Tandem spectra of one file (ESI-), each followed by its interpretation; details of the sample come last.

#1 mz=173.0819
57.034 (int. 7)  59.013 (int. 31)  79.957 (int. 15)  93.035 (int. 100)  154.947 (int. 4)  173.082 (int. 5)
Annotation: Ion formula C8H13O4-; adduct and structure open.
Peak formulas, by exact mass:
- 173.082 precursor
- 93.035 C6H5O- loss of C2H8O3
- 59.013 C2H3O2-
- 57.034 C3H5O-

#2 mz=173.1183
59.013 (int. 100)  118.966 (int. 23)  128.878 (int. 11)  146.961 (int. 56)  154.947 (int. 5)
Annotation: Ion formula C9H17O3-; adduct and structure open.
Peak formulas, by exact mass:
- 59.013 C2H3O2-

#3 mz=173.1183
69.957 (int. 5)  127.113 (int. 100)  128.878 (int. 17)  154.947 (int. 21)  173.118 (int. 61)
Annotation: Ion formula C9H17O3-; adduct and structure open.
Peak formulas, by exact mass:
- 173.118 precursor
- 127.113 C8H15O- loss of CH2O2

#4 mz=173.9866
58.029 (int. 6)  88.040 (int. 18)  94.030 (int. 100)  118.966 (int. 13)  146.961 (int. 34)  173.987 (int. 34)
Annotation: Likely formula C5H5NO4S ([M-H]-, ion C5H4NO4S-).
Peak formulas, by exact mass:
- 173.987 precursor
- 94.030 C5H4NO- loss of SO3
- 58.029 C2H4NO-

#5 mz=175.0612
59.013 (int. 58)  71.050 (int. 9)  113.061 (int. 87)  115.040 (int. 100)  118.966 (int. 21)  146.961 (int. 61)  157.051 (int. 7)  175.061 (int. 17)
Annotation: Ion formula C7H11O5-; adduct and structure open.
Peak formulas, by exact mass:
- 175.061 precursor
- 157.051 C7H9O4- loss of H2O
- 115.040 C5H7O3- loss of C2H4O2
- 113.061 C6H9O2- loss of CH2O3
- 71.050 C4H7O-
- 59.013 C2H3O2-

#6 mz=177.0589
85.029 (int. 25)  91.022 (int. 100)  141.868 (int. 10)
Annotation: Ion formula C7H13O3S-; adduct and structure open.
Peak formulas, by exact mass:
- 91.022 C3H7OS- loss of C4H6O2
- 85.029 C4H5O2- loss of C3H8OS

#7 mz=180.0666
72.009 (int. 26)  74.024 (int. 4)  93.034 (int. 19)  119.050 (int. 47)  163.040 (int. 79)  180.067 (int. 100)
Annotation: Tyrosine, C9H11NO3, [M-H]-, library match (level 2). SMILES NC(Cc1ccc(O)cc1)C(=O)O.
Peak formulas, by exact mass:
- 180.067 precursor
- 163.040 C9H7O3- loss of NH3
- 119.050 C8H7O- loss of CH3NO2
- 93.034 C6H5O- (*c1ccc(O)cc1)
- 74.024 C2H4NO2- glycinate
- 72.009 C2H2NO2-

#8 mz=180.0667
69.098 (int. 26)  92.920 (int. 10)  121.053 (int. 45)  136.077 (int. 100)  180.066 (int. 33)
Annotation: Likely formula C9H11NO3 ([M-H]-, ion C9H10NO3-).
Peak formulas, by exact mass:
- 180.066 precursor
- 136.077 C8H10NO- loss of CO2
- 121.053 C7H7NO-•

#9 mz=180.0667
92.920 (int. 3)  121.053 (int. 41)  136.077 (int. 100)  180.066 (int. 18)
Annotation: Likely formula C9H11NO3 ([M-H]-, ion C9H10NO3-).
Peak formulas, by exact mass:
- 180.066 precursor
- 136.077 C8H10NO- loss of CO2
- 121.053 C7H7NO-•

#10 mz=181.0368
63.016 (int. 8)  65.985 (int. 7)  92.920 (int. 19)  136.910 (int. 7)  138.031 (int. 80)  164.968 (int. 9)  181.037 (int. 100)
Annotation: Likely formula C6H6N4O3 ([M-H]-, ion C6H5N4O3-).
Ranked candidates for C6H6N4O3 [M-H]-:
- 0.10 1-methyluric acid, Cn1c(=O)[nH]c2[nH]c(=O)[nH]c2c1=O
- 0.05 4-hydroxy-1,3,4,5-tetrahydropteridine-2,6-dione, O=C1Nc2ncc(=O)[nH]c2C(O)N1
- 0.04 9-Methyluric acid, Cn1c(=O)[nH]c2c(=O)[nH]c(=O)[nH]c21
- 0.81 something else
Peak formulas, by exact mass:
- 181.037 precursor
- 138.031 C5H4N3O2- loss of HNCO

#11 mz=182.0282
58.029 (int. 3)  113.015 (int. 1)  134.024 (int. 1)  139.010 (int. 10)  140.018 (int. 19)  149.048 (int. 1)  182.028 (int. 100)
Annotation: Likely formula C8H9NO2S ([M-H]-, ion C8H8NO2S-).
Ranked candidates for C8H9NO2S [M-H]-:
- 0.23 N-(4-hydroxy-3-sulfanylphenyl)acetamide, CC(=O)Nc1ccc(O)c(S)c1
- 0.03 N-(3-hydroxy-4-sulfanylphenyl)acetamide, CC(=O)Nc1ccc(S)c(O)c1 (in silico)
- 0.74 something else
Peak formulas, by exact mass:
- 182.028 precursor
- 140.018 C6H6NOS- loss of C2H2O
- 139.010 C6H5NOS-•
- 58.029 C2H4NO-

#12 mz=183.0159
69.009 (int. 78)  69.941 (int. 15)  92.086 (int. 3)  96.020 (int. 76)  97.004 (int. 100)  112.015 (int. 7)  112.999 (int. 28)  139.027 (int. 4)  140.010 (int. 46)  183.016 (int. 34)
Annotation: Likely formula C5H4N4O4 ([M-H]-, ion C5H3N4O4-).
Ranked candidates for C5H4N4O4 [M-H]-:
- 0.30 5-Hydroxyisourate, O=C1N=C(O)C2(O)NC(O)=NC2=N1
- 0.16 1,3,6,8-Tetraazaspiro[4.4]nonane-2,4,7,9-tetrone, O=C1NC(=O)C2(N1)NC(=O)NC2=O
- 0.09 1-hydroxy-7,9-dihydro-3H-purine-2,6,8-trione, O=c1[nH]c2[nH]c(=O)n(O)c(=O)c2[nH]1
- 0.07 O=C1NC(=O)C23NC(=O)NC2(N1)O3
- 0.06 8,8-dihydroxy-3H-purine-2,6-dione, O=c1[nH]c(=O)c2c([nH]1)=NC(O)(O)N=2
- 0.32 something else
Peak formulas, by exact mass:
- 183.016 precursor
- 140.010 C4H2N3O3- loss of HNCO
- 139.027 C4H3N4O2- loss of CO2
- 112.999 C3HN2O3- loss of C2H2N2O
- 112.015 C3H2N3O2- loss of C2HNO2
- 97.004 C3HN2O2- loss of C2H2N2O2
- 96.020 C3H2N3O- loss of C2HNO3
- 69.009 C2HN2O-

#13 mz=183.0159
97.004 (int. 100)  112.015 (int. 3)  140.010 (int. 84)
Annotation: Likely formula C5H4N4O4 ([M-H]-, ion C5H3N4O4-).
Ranked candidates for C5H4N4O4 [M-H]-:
- 0.27 5-Hydroxyisourate, O=C1N=C(O)C2(O)NC(O)=NC2=N1
- 0.15 1,3,6,8-Tetraazaspiro[4.4]nonane-2,4,7,9-tetrone, O=C1NC(=O)C2(N1)NC(=O)NC2=O
- 0.07 O=C1NC(=O)C23NC(=O)NC2(N1)O3
- 0.07 1-hydroxy-7,9-dihydro-3H-purine-2,6,8-trione, O=c1[nH]c2[nH]c(=O)n(O)c(=O)c2[nH]1
- 0.05 4-hydroxy-3,9-dihydropurine-2,6,8-trione, O=C1N=C2C(=O)NC(=O)NC2(O)N1
- 0.39 something else
Peak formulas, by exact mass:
- 140.010 C4H2N3O3- loss of HNCO
- 97.004 C3HN2O2- loss of C2H2N2O2

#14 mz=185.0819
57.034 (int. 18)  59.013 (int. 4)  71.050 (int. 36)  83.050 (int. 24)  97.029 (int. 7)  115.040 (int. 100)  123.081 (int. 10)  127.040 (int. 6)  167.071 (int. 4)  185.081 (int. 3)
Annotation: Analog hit: 4,6-dioxoheptanoic acid | CC(=O)CC(=O)CCC(=O)O | [M-H]- | delta +28.0313 | +C2H4. Likely C9H14O4, observed as [M-H]-. The formula is firmer than the structure. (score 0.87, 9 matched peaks).
Peak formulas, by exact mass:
- 185.081 precursor
- 127.040 C6H7O3- loss of C3H6O
- 123.081 C8H11O- loss of CH2O3
- 115.040 C5H7O3- loss of C4H6O
- 97.029 C5H5O2- loss of C4H8O2
- 83.050 C5H7O-
- 71.050 C4H7O-
- 59.013 C2H3O2-
- 57.034 C3H5O-

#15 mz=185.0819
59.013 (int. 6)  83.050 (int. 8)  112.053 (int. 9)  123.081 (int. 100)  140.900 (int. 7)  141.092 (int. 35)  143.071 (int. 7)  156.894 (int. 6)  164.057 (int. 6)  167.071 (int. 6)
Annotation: Likely formula C9H14O4 ([M-H]-, ion C9H13O4-).
Peak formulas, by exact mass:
- 167.071 C9H11O3- loss of H2O
- 143.071 C7H11O3- loss of C2H2O
- 141.092 C8H13O2- loss of CO2
- 123.081 C8H11O- loss of CH2O3
- 83.050 C5H7O-
- 59.013 C2H3O2-

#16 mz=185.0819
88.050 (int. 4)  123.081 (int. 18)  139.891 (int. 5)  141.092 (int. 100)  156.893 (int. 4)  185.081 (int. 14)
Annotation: Likely formula C9H14O4 ([M-H]-, ion C9H13O4-).
Peak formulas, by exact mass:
- 185.081 precursor
- 141.092 C8H13O2- loss of CO2
- 123.081 C8H11O- loss of CH2O3

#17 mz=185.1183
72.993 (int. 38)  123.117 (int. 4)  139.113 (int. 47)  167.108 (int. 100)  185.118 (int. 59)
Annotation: Ion formula C10H17O3-; adduct and structure open.
Peak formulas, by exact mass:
- 185.118 precursor
- 167.108 C10H15O2- loss of H2O
- 139.113 C9H15O- loss of CH2O2
- 123.117 C9H15- loss of CH2O3
- 72.993 C2HO3-

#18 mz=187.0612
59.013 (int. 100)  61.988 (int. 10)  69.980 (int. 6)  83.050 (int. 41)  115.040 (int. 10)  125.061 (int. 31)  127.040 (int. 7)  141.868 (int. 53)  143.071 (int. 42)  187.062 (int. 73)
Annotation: Likely formula C8H12O5 ([M-H]-, ion C8H11O5-).
Peak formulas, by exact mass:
- 187.062 precursor
- 143.071 C7H11O3- loss of CO2
- 127.040 C6H7O3- loss of C2H4O2
- 125.061 C7H9O2- loss of CH2O3
- 115.040 C5H7O3- loss of C3H4O2
- 83.050 C5H7O-
- 59.013 C2H3O2-

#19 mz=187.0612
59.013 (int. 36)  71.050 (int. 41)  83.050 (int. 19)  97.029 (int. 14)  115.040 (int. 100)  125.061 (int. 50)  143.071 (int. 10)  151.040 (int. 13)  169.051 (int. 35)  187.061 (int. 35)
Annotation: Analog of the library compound (CCOC(=O)CCC(=O)C(=O)OCC); mass difference -14.0157, -CH2. So [M-H]- of C8H12O5. Most simply one CH2 fewer (demethylated form or lower homolog), position undetermined. The link is tentative. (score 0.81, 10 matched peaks).
Peak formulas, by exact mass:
- 187.061 precursor
- 169.051 C8H9O4- loss of H2O
- 151.040 C8H7O3- loss of 2 H2O
- 143.071 C7H11O3- loss of CO2
- 125.061 C7H9O2- loss of CH2O3
- 115.040 C5H7O3- loss of C3H4O2
- 97.029 C5H5O2- loss of C3H6O3
- 83.050 C5H7O-
- 71.050 C4H7O-
- 59.013 C2H3O2-

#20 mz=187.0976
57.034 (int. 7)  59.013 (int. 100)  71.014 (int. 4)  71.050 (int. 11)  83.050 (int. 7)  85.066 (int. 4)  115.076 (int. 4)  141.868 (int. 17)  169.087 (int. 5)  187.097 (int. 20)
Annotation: Likely formula C9H16O4 ([M-H]-, ion C9H15O4-).
Peak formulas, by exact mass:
- 187.097 precursor
- 169.087 C9H13O3- loss of H2O
- 85.066 C5H9O-
- 83.050 C5H7O-
- 71.050 C4H7O-
- 59.013 C2H3O2-
- 57.034 C3H5O-

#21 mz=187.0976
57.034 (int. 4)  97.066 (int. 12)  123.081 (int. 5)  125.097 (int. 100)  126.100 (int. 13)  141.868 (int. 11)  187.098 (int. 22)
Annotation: Likely formula C9H16O4 ([M-H]-, ion C9H15O4-).
Ranked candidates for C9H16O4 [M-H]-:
- 0.30 Azelaic acid, O=C(O)CCCCCCCC(=O)O
- 0.70 something else
Peak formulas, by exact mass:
- 187.098 precursor
- 125.097 C8H13O- loss of CH2O3
- 123.081 C8H11O- loss of CH2O2 + H2O
- 97.066 C6H9O- loss of C3H6O3

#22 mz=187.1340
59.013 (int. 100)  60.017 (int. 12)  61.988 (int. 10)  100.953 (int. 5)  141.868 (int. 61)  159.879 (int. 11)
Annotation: Ion formula C10H19O3-; adduct and structure open.
Peak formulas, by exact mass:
- 59.013 C2H3O2-

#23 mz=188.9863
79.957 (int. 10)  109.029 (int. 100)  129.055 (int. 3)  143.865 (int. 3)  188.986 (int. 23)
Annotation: Likely formula C6H6O5S ([M-H]-, ion C6H5O5S-).
Ranked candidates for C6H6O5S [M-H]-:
- 0.33 Pyrocatechol sulfate, O=S(=O)(O)Oc1ccccc1O
- 0.05 Quinol sulfate, O=S(=O)(O)Oc1ccc(O)cc1
- 0.62 something else
Peak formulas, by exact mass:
- 188.986 precursor
- 109.029 C6H5O2- loss of SO3

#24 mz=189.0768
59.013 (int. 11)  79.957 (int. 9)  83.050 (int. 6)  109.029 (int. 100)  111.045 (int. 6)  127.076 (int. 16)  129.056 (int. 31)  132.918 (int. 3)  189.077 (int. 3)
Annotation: Ion formula C8H13O5-; adduct and structure open.
Peak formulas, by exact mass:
- 189.077 precursor
- 129.056 C6H9O3- loss of C2H4O2
- 127.076 C7H11O2- loss of CH2O3
- 111.045 C6H7O2- loss of C2H6O3
- 109.029 C6H5O2- loss of C2H8O3
- 83.050 C5H7O-
- 59.013 C2H3O2-

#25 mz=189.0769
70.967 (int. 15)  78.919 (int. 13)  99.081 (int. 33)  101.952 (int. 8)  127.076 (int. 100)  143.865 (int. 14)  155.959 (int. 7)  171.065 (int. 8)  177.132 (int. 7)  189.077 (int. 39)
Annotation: Likely formula C8H14O5 ([M-H]-, ion C8H13O5-).
Ranked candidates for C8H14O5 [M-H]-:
- 0.19 2-hydroxyoctanedioic acid, O=C(O)CCCCCC(O)C(=O)O
- 0.09 2-(4-hydroxybutyl)butanedioic acid, O=C(O)CC(CCCCO)C(=O)O
- 0.07 Hydroxysuberic acid, O=C(O)CCCCC(O)CC(=O)O
- 0.65 something else
Peak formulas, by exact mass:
- 189.077 precursor
- 127.076 C7H11O2- loss of CH2O3
- 99.081 C6H11O- loss of C2H2O4

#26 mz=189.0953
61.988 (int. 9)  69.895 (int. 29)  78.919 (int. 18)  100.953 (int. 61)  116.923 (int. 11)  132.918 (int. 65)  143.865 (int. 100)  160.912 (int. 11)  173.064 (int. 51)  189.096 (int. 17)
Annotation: Not annotated.

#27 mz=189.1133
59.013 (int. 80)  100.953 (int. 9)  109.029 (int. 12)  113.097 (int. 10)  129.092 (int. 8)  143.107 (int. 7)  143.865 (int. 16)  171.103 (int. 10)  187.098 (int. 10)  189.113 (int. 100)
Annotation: Ion formula C9H17O4-; adduct and structure open.
Peak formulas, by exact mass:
- 189.113 precursor
- 171.103 C9H15O3- loss of H2O
- 143.107 C8H15O2- loss of CH2O2
- 129.092 C7H13O2- loss of C2H4O2
- 113.097 C7H13O- loss of C2H4O3
- 109.029 C6H5O2- loss of C3H12O2
- 59.013 C2H3O2-

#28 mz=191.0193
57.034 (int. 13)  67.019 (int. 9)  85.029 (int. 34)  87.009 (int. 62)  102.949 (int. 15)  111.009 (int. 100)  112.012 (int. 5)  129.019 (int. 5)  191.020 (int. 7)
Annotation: C6H8O7, seen as [M-H]-. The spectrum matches Citric acid, O=C(O)CC(O)(CC(=O)O)C(=O)O (MSI level 2).
Peak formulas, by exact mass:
- 191.020 precursor
- 129.019 C5H5O4- loss of CH2O3
- 111.009 C5H3O3- loss of CH4O4
- 87.009 C3H3O3-
- 85.029 C4H5O2-
- 67.019 C4H3O-
- 57.034 C3H5O-

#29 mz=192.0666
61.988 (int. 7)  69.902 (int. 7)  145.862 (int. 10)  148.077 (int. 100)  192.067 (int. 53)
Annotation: Likely formula C10H11NO3 ([M-H]-, ion C10H10NO3-).
Ranked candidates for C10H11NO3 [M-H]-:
- 0.33 N-Benzoyl-DL-alanine, CC(NC(=O)c1ccccc1)C(=O)O
- 0.06 4-Methylhippuric acid, Cc1ccc(C(=O)NCC(=O)O)cc1
- 0.61 something else
Peak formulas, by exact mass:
- 192.067 precursor
- 148.077 C9H10NO- loss of CO2

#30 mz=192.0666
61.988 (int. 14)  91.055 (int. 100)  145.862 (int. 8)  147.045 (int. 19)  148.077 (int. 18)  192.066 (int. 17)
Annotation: Ion formula C10H10NO3-; adduct and structure open.
Peak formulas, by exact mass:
- 192.066 precursor
- 148.077 C9H10NO- loss of CO2
- 147.045 C9H7O2- loss of CH3NO
- 91.055 C7H7-

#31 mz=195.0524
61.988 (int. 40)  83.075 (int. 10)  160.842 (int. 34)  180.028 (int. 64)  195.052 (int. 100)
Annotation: Ion formula C7H7N4O3-; adduct and structure open.
Peak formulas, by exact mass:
- 195.052 precursor
- 180.028 C6H4N4O3-•

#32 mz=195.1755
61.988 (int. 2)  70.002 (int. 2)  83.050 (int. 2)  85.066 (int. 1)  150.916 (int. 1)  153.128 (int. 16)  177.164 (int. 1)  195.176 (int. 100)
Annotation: Ion formula C13H23O-; adduct and structure open.
Peak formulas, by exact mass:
- 195.176 precursor
- 177.164 C13H21- loss of H2O
- 153.128 C10H17O- loss of C3H6
- 85.066 C5H9O-
- 83.050 C5H7O-

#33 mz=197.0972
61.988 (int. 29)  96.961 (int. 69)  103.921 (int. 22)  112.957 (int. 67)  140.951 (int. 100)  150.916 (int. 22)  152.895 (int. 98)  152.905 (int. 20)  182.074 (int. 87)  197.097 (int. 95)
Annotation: Unknown.

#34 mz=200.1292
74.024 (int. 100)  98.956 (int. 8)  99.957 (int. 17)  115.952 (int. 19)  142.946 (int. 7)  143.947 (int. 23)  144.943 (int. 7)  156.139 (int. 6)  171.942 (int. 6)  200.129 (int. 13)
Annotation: Likely formula C10H19NO3 ([M-H]-, ion C10H18NO3-). Class: Carboxylic acids and derivatives.
Ranked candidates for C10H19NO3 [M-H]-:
- 0.30 Capryloylglycine, CCCCCCCC(=O)NCC(=O)O
- 0.05 2-(2-propylpentanoylamino)acetic Acid, CCCC(CCC)C(=O)NCC(=O)O
- 0.65 something else
Peak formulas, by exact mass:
- 200.129 precursor
- 156.139 C9H18NO- loss of CO2
- 74.024 C2H4NO2-

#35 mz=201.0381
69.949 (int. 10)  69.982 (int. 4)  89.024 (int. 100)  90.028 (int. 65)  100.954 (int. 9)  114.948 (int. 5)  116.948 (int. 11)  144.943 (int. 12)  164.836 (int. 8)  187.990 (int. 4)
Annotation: Unassigned.

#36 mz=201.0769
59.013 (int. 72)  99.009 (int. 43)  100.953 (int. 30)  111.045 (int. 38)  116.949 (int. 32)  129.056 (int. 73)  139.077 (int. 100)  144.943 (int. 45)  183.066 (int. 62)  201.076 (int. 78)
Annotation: Ion formula C9H13O5-; adduct and structure open.
Peak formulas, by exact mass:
- 201.076 precursor
- 183.066 C9H11O4- loss of H2O
- 139.077 C8H11O2- loss of CH2O3
- 129.056 C6H9O3- loss of C3H4O2
- 111.045 C6H7O2- loss of C3H6O3
- 99.009 C4H3O3-
- 59.013 C2H3O2-

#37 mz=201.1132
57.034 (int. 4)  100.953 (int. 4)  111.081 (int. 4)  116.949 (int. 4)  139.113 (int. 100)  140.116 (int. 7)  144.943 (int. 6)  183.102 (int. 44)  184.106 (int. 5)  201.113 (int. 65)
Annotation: Putatively Sebacic acid (C10H18O4, [M-H]-): O=C(O)CCCCCCCCC(=O)O Lipid shorthand: FA 10:1;O2. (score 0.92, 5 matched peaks).
Peak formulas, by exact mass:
- 201.113 precursor
- 183.102 C10H15O3- loss of H2O
- 139.113 C9H15O- loss of CH2O3
- 111.081 C7H11O- loss of C3H6O3
- 57.034 C3H5O-

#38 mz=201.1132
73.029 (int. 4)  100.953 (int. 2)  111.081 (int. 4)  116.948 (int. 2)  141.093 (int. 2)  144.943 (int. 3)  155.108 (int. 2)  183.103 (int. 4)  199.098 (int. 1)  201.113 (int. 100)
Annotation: Ion formula C10H17O4-; adduct and structure open.
Peak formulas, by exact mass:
- 201.113 precursor
- 183.103 C10H15O3- loss of H2O
- 155.108 C9H15O2- loss of CH2O2
- 141.093 C8H13O2- loss of C2H4O2
- 111.081 C7H11O- loss of C3H6O3
- 73.029 C3H5O2-
